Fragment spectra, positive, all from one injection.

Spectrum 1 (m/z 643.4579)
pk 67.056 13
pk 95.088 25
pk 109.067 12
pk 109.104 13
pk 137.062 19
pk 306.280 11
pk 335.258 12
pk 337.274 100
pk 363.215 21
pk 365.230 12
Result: Not annotated. Observed at 8.9 min.

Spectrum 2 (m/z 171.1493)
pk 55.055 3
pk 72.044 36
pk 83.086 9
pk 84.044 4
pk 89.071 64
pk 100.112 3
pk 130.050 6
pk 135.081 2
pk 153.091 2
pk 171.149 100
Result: Likely formula C9H18N2O ([M+H]+, ion C9H19N2O+). Observed at 9.5 min.
Ranked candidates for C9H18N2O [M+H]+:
  0.14 3-Cyclohexyl-1,1-dimethylurea, CN(C)C(=O)NC1CCCCC1
  0.86 not listed
Peak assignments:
  171.149: C9H19N2O+ (precursor)
  100.112: C6H14N+
  89.071: C3H9N2O+
  84.044: C4H6NO+
  83.086: C6H11+
  72.044: C3H6NO+
  55.055: C4H7+

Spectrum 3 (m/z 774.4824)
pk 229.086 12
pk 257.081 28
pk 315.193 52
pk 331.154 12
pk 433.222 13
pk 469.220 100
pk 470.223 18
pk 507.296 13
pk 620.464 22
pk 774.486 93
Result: No annotation. Observed at 9.7 min.

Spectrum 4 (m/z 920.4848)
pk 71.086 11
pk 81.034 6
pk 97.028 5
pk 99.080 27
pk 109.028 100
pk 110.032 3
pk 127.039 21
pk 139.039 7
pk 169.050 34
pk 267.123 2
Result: Likely formula C44H70O19 ([M+NH4]+, ion C44H74NO19+). Class: Saccharolipids. Observed at 8.9 min.
Peak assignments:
  169.050: C8H9O4+
  139.039: C7H7O3+
  127.039: C6H7O3+
  109.028: C6H5O2+
  99.080: C6H11O+
  97.028: C5H5O2+
  81.034: C5H5O+
  71.086: C5H11+

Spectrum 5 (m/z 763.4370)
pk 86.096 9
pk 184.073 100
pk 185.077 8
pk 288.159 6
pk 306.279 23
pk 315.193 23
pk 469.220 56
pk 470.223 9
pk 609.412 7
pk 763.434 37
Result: Unknown. Observed at 8.9 min.

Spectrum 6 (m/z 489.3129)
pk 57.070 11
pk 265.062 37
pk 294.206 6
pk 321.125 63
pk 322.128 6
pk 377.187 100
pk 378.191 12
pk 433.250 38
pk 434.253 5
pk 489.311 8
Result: Likely formula C29H45O4P ([M+H]+, ion C29H46O4P+). Class: Organic phosphoric acids and derivatives. Observed at 9.4 min.
Ranked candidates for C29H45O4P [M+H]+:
  0.30 bis(2,4-ditert-butylphenyl) methyl phosphate, COP(=O)(Oc1ccc(C(C)(C)C)cc1C(C)(C)C)Oc1ccc(C(C)(C)C)cc1C(C)(C)C
  0.08 Cc1cc(C(C)(C)C)c(OP(=O)(O)Oc2ccc(C(C)(C)C)cc2C(C)(C)C)c(C(C)(C)C)c1 (in silico)
  0.62 not listed
Peak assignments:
  489.311: C29H46O4P+ (precursor)
  433.250: C25H38O4P+
  377.187: C21H30O4P+
  321.125: C17H22O4P+
  265.062: C13H14O4P+
  57.070: C4H9+

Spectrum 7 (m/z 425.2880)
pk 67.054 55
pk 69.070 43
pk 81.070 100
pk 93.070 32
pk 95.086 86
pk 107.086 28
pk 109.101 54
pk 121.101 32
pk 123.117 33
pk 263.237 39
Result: Ion formula C24H41O6+; adduct and structure open. Observed at 9.3 min.
Peak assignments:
  263.237: C18H31O+
  123.117: C9H15+
  109.101: C8H13+
  107.086: C8H11+
  95.086: C7H11+
  93.070: C7H9+
  81.070: C6H9+
  69.070: C5H9+
  67.054: C5H7+

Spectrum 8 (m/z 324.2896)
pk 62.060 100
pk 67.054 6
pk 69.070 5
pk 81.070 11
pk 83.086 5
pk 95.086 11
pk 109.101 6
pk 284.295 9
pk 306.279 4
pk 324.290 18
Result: Lipid NAE 18:2 (C20H37NO2, [M+H]+); chains and positions are not fixed. Observed at 8.9 min.
Peak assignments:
  324.290: C20H38NO2+ (precursor)
  306.279: C20H36NO+
  109.101: C8H13+
  95.086: C7H11+
  83.086: C6H11+
  81.070: C6H9+
  69.070: C5H9+
  67.054: C5H7+
  62.060: C2H8NO+

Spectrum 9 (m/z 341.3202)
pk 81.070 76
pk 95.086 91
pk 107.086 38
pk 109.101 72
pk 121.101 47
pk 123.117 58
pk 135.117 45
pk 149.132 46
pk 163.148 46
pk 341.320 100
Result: Ion formula C25H41+; adduct and structure open. Observed at 9.2 min.
Peak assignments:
  341.320: C25H41+ (precursor)
  163.148: C12H19+
  149.132: C11H17+
  135.117: C10H15+
  123.117: C9H15+
  109.101: C8H13+
  107.086: C8H11+
  95.086: C7H11+
  81.070: C6H9+

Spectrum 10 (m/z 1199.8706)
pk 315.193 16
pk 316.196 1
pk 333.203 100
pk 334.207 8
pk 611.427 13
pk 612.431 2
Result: No annotation. Observed at 8.8 min.

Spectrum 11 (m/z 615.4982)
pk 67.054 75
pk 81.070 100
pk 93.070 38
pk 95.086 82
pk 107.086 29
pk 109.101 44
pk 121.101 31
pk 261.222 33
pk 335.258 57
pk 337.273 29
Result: Ion formula C39H67O5+; adduct and structure open. Class: Glycerolipids. Observed at 9.0 min.
Peak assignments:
  337.273: C21H37O3+
  335.258: C21H35O3+
  261.222: C18H29O+
  109.101: C8H13+
  107.086: C8H11+
  95.086: C7H11+
  93.070: C7H9+
  81.070: C6H9+
  67.054: C5H7+

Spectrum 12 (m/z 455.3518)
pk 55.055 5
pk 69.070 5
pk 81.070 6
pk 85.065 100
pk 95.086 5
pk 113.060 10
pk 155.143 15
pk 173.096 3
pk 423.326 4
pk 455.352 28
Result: Ion formula C30H47O3+; adduct and structure open. Observed at 9.5 min.
Peak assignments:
  455.352: C30H47O3+ (precursor)
  155.143: C10H19O+
  113.060: C6H9O2+
  95.086: C7H11+
  85.065: C5H9O+
  81.070: C6H9+
  69.070: C5H9+
  55.055: C4H7+

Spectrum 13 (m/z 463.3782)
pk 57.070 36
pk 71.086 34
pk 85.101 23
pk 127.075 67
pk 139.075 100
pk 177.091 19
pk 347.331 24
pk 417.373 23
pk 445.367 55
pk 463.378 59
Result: Ion formula C29H51O4+; adduct and structure open. Observed at 9.4 min.
Peak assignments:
  463.378: C29H51O4+ (precursor)
  445.367: C29H49O3+
  417.373: C28H49O2+
  347.331: C24H43O+
  177.091: C11H13O2+
  139.075: C8H11O2+
  127.075: C7H11O2+
  85.101: C6H13+
  71.086: C5H11+
  57.070: C4H9+

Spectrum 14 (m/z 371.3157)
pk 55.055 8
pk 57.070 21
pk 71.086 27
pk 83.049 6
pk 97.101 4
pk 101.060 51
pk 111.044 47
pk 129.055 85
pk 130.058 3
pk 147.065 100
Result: Di(2-ethylhexyl) adipate, C22H42O4, [M+H]+, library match (level 2). SMILES CCCCC(CC)COC(=O)CCCCC(=O)OCC(CC)CCCC. Compound class: Fatty Acyls. Observed at 9.6 min.
Peak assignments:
  147.065: C6H11O4+
  129.055: C6H9O3+
  111.044: C6H7O2+
  101.060: C5H9O2+
  71.086: C5H11+
  57.070: C4H9+ (piece *CCCC)
  55.055: C4H7+

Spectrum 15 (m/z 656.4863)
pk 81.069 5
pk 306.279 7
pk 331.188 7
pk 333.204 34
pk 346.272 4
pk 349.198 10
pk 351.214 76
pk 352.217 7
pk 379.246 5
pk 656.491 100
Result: Not annotated. Observed at 9.1 min.

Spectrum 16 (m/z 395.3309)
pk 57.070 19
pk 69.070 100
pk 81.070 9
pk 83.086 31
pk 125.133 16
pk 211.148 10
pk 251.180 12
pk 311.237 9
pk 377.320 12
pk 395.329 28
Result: Likely formula C28H42O ([M+H]+, ion C28H43O+). Class: Steroids and steroid derivatives. Observed at 9.0 min.
Ranked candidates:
  0.34 CC(C)C(C)C=CC(C)C1CC=C2C3=C(CCC21C)C1(C)CCC(O)CC1=CC3 as [M+H]+
  0.14 Cerevisterol, CC(C)C(C)C=CC(C)C1CCC2C3=CC(O)C4(O)CC(O)CCC4(C)C3CCC21C as [M+H-2H2O]+
  0.52 not listed
Peak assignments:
  395.329: C28H43O+ (precursor)
  377.320: C28H41+
  311.237: C22H31O+
  251.180: C19H23+
  211.148: C16H19+
  125.133: C9H17+
  83.086: C6H11+
  81.070: C6H9+
  69.070: C5H9+
  57.070: C4H9+

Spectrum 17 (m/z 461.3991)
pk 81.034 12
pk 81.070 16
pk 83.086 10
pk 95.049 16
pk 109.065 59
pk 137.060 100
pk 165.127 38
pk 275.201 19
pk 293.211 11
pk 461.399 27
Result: Best ion formula, uncertain: C30H53O3+. Observed at 9.7 min.
Peak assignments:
  461.399: C30H53O3+ (precursor)
  293.211: C18H29O3+
  275.201: C18H27O2+
  165.127: C11H17O+
  137.060: C8H9O2+
  109.065: C7H9O+
  95.049: C6H7O+
  83.086: C6H11+
  81.070: C6H9+
  81.034: C5H5O+

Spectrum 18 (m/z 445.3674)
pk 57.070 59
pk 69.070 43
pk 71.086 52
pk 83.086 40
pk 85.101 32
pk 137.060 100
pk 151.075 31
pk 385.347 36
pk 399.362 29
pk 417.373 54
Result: Ion formula C29H49O3+; adduct and structure open. Class: Prenol lipids. Observed at 9.6 min.
Peak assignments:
  417.373: C28H49O2+
  399.362: C28H47O+
  385.347: C27H45O+
  151.075: C9H11O2+
  137.060: C8H9O2+
  85.101: C6H13+
  83.086: C6H11+
  71.086: C5H11+
  69.070: C5H9+
  57.070: C4H9+

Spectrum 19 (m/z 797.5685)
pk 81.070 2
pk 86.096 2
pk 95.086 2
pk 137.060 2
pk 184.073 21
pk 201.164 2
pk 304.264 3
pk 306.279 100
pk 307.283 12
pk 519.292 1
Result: Unknown. Observed at 9.7 min.

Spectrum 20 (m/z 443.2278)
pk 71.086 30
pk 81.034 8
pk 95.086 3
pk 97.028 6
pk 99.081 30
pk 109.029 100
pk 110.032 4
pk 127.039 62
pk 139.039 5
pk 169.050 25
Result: Ion formula C22H35O9+; adduct and structure open. Observed at 8.9 min.
Peak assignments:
  169.050: C8H9O4+
  139.039: C7H7O3+
  127.039: C6H7O3+
  109.029: C6H5O2+
  99.081: C6H11O+
  97.028: C5H5O2+
  81.034: C5H5O+
  71.086: C5H11+

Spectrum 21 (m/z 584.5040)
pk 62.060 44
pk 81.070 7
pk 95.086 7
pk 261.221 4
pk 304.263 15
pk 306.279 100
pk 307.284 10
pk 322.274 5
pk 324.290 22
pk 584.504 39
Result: Likely formula C38H65NO3 ([M+H]+, ion C38H66NO3+). Observed at 9.6 min.
Ranked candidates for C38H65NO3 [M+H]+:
  0.10 CCC=CCC=CCC=CCCCCCCCC(=O)OCCNC(=O)CCCCCCCC=CCC=CCCCCC (in silico)
  0.05 CCC=CCC=CCC=CCCCCCCCC(=O)N(CCO)C(=O)CCCCCCCC=CCC=CCCCCC (in silico)
  0.85 not listed
Peak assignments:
  584.504: C38H66NO3+ (precursor)
  324.290: C20H38NO2+
  322.274: C20H36NO2+
  306.279: C20H36NO+
  304.263: C20H34NO+
  261.221: C18H29O+
  95.086: C7H11+
  81.070: C6H9+
  62.060: C2H8NO+

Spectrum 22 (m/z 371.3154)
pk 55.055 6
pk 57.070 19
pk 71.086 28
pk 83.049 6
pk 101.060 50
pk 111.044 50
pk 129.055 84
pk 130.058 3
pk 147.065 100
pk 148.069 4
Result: Putatively Di(2-ethylhexyl) adipate (C22H42O4, [M+H]+): CCCCC(CC)COC(=O)CCCCC(=O)OCC(CC)CCCC. Compound class: Lipids and lipid-like molecules / Fatty Acyls. Observed at 9.2 min.
Peak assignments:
  147.065: C6H11O4+
  129.055: C6H9O3+
  111.044: C6H7O2+
  101.060: C5H9O2+
  83.049: C5H7O+
  71.086: C5H11+
  57.070: C4H9+ (piece *CCCC)
  55.055: C4H7+

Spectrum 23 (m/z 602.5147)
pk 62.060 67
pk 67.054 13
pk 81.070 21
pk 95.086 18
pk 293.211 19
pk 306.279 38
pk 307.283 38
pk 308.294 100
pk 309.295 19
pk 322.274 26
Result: Best ion formula, uncertain: C38H68NO4+. This ion alone may not settle the call. Observed at 9.4 min.
Peak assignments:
  322.274: C20H36NO2+
  308.294: C20H38NO+
  306.279: C20H36NO+
  293.211: C18H29O3+
  95.086: C7H11+
  81.070: C6H9+
  67.054: C5H7+
  62.060: C2H8NO+

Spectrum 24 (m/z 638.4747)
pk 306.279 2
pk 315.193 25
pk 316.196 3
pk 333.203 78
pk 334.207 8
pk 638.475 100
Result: Unassigned. Observed at 9.2 min.

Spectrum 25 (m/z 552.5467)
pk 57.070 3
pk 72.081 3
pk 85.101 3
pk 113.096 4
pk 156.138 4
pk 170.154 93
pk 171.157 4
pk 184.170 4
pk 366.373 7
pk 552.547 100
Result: Likely formula C34H69N3O2 ([M+H]+, ion C34H70N3O2+). Class: Fatty Acyls. Observed at 9.4 min.
Ranked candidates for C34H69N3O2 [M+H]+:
  0.12 CCCCCCCCCCCCCCCCCCCC(=O)NCCCCNCCCNC(=O)CCCCCC (in silico)
  0.88 not listed
Peak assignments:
  552.547: C34H70N3O2+ (precursor)
  366.373: C24H48NO+
  184.170: C11H22NO+
  170.154: C10H20NO+
  156.138: C9H18NO+
  113.096: C7H13O+

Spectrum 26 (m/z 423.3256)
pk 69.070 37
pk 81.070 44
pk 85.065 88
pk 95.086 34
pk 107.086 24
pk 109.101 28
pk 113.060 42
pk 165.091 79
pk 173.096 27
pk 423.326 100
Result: Best ion formula, uncertain: C29H43O2+. Class: Prenol lipids. Observed at 9.3 min.
Ranked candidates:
  0.14 CC(C)=CCCC(C)=CC=CC(C)=CCCC1(C)CCc2c(C)c(O)c(C)c(C)c2O1 as [M+H]+
  0.07 Vatiquinone, CC(C)=CCCC(C)=CCCC(C)=CCCC(C)(O)CCC1=C(C)C(=O)C(C)=C(C)C1=O as [M+H-H2O]+
  0.79 not listed
Peak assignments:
  423.326: C29H43O2+ (precursor)
  173.096: C12H13O+
  165.091: C10H13O2+
  113.060: C6H9O2+
  109.101: C8H13+
  107.086: C8H11+
  95.086: C7H11+
  85.065: C5H9O+
  81.070: C6H9+
  69.070: C5H9+

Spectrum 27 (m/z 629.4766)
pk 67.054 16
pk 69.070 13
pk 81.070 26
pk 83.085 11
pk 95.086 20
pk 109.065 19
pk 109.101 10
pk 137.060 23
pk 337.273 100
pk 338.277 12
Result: The ion is best explained as C39H65O6+. Observed at 9.4 min.
Peak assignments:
  337.273: C21H37O3+
  137.060: C8H9O2+
  109.101: C8H13+
  109.065: C7H9O+
  95.086: C7H11+
  83.085: C6H11+
  81.070: C6H9+
  69.070: C5H9+
  67.054: C5H7+

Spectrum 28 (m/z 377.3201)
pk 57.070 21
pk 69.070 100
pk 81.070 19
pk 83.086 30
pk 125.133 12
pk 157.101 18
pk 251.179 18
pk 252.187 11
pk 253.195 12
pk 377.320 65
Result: Ion formula C28H41+; adduct and structure open. Class: Steroids and steroid derivatives. Observed at 9.0 min.
Peak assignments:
  377.320: C28H41+ (precursor)
  253.195: C19H25+
  252.187: C19H24+•
  251.179: C19H23+
  157.101: C12H13+
  125.133: C9H17+
  83.086: C6H11+
  81.070: C6H9+
  69.070: C5H9+
  57.070: C4H9+

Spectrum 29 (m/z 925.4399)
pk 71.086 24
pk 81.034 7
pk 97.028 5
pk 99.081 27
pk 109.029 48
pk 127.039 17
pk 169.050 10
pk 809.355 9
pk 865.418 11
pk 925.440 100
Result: Likely formula C44H70O19 ([M+Na]+, ion C44H70NaO19+). Observed at 8.9 min.
Peak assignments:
  925.440: C44H70NaO19+ (precursor)
  865.418: C42H66NaO17+
  809.355: C38H58NaO17+
  169.050: C8H9O4+
  127.039: C6H7O3+
  109.029: C6H5O2+
  99.081: C6H11O+
  97.028: C5H5O2+
  81.034: C5H5O+
  71.086: C5H11+

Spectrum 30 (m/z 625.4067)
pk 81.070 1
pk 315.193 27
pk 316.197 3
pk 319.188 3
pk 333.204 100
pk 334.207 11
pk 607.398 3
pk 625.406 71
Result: No confident match or formula. Observed at 9.0 min.

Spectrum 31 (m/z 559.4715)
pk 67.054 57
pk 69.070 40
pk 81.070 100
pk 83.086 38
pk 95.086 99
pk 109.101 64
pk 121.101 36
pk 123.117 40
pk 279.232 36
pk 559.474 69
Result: Best ion formula, uncertain: C36H63O4+. Observed at 9.5 min.
Peak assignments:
  559.474: C36H63O4+ (precursor)
  279.232: C18H31O2+
  123.117: C9H15+
  109.101: C8H13+
  95.086: C7H11+
  83.086: C6H11+
  81.070: C6H9+
  69.070: C5H9+
  67.054: C5H7+

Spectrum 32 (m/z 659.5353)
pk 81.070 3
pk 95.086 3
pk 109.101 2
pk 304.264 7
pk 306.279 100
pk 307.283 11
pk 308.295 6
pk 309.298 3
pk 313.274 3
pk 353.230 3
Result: Not annotated. Observed at 9.0 min.

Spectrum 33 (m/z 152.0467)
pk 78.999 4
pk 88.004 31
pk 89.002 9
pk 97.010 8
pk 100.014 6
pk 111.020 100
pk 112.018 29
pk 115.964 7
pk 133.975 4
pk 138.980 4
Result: No confident match or formula. Observed at 9.3 min.

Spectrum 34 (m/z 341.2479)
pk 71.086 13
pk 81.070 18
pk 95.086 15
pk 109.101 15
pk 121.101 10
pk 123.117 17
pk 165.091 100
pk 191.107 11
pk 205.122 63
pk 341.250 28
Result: Ion formula C23H33O2+; adduct and structure open. Observed at 9.1 min.
Peak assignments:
  341.250: C23H33O2+ (precursor)
  205.122: C13H17O2+
  191.107: C12H15O2+
  165.091: C10H13O2+
  123.117: C9H15+
  109.101: C8H13+
  95.086: C7H11+
  81.070: C6H9+
  71.086: C5H11+

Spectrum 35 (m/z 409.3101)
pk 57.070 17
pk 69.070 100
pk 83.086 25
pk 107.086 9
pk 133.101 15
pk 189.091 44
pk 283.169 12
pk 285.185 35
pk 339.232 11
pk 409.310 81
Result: Ion formula C28H41O2+; adduct and structure open. Class: Steroids and steroid derivatives. Observed at 9.0 min.
Peak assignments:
  409.310: C28H41O2+ (precursor)
  339.232: C23H31O2+
  285.185: C19H25O2+
  283.169: C19H23O2+
  189.091: C12H13O2+
  107.086: C8H11+
  83.086: C6H11+
  69.070: C5H9+
  57.070: C4H9+

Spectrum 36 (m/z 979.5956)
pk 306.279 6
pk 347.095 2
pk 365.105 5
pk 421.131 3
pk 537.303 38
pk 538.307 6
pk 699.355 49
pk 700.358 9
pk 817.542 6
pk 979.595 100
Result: Not annotated. Observed at 9.0 min.

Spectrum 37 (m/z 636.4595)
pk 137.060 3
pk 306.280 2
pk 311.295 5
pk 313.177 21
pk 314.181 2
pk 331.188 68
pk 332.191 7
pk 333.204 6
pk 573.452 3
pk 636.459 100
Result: No annotation. Observed at 9.0 min.

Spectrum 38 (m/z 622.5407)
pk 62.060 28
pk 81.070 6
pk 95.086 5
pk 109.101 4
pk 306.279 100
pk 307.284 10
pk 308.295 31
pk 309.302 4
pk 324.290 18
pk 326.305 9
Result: Ion formula C38H72NO5+; adduct and structure open. Class: Fatty Acyls. Observed at 9.5 min.
Peak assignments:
  326.305: C20H40NO2+
  324.290: C20H38NO2+
  308.295: C20H38NO+
  306.279: C20H36NO+
  109.101: C8H13+
  95.086: C7H11+
  81.070: C6H9+
  62.060: C2H8NO+

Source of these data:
Species: Alternaria
Acquired on: Q Exactive
Study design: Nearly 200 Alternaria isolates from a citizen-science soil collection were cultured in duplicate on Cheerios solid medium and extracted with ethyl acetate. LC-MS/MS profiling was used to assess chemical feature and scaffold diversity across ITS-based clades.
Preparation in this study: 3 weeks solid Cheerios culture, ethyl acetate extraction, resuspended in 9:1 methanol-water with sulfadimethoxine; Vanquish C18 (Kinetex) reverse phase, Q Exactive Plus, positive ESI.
This injection: method: C18 reverse phase, positive ESI, Q Exactive; material: fungal culture extract; extract: ethyl acetate; time: 3 weeks
Data set: Chemical and Genetic Fungal Diversity
